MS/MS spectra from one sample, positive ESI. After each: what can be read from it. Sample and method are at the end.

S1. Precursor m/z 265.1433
95.0853 -- 13 C7H11+
97.0643 -- 4
97.1009 -- 10 C7H13+
109.1008 -- 8 C8H13+
111.0806 -- 7 C7H11O+
111.1166 -- 5 C8H15+
121.1019 -- 7 C9H13+
122.0713 -- 6
123.0791 -- 6
123.1174 -- 6 C9H15+
132.0228 -- 3
135.1165 -- 7 C10H15+
137.0966 -- 6 C9H13O+
149.0596 -- 100 C9H9O2+
149.0961 -- 3
149.1322 -- 6 C11H17+
165.1132 -- 4
173.0893 -- 3
177.1296 -- 3
177.1648 -- 3
206.1401 -- 6
207.1240 -- 7
219.1380 -- 49 C14H19O2+
247.1322 -- 30 C15H19O3+
247.1840 -- 5
247.2411 -- 13
265.1398 -- 32
Annotation: The ion is C15H21O4+. Estimated probability 1.00. Retention time: 4.0 min.

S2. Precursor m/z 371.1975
116.9680 -- 2
175.0153 -- 11 C6H8O4P+
195.0359 -- 9
231.0779 -- 10 C10H16O4P+
259.0728 -- 7 C11H16O5P+
315.1354 -- 100 C15H24O5P+
371.1968 -- 11 precursor
Annotation: Level 4: C19H32O5P+. Retention time: 12.5 min.

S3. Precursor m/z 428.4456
102.0911 -- 4 C5H12NO+
116.1068 -- 1
338.3778 -- 2 C23H48N+
352.3937 -- 34 C24H50N+
356.3888 -- 14 C23H50NO+
392.4255 -- 2 C27H54N+
410.4357 -- 4 C27H56NO+
428.4459 -- 100 precursor
Annotation: The ion is C27H58NO2+. Estimated probability 0.97. Retention time: 46.4 min.

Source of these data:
Sample origin: Homo sapiens
Acquired on: LTQ Orbitrap Velos
Study design: Human Calu-3 2B4 lung cells were mock-treated or infected with MERS-CoV variants (icMERS, RFP-reporter, and deletion mutants delta16, delta35, delta4b) and sampled over a time course. Lipid extracts were analysed to study the host lipidome response to infection.
Run details: treatment: MERS-CoV delta4b mutant infection; material: Calu-3 2B4 cells; method: lipidomics, positive mode; time: 18 hours
Study: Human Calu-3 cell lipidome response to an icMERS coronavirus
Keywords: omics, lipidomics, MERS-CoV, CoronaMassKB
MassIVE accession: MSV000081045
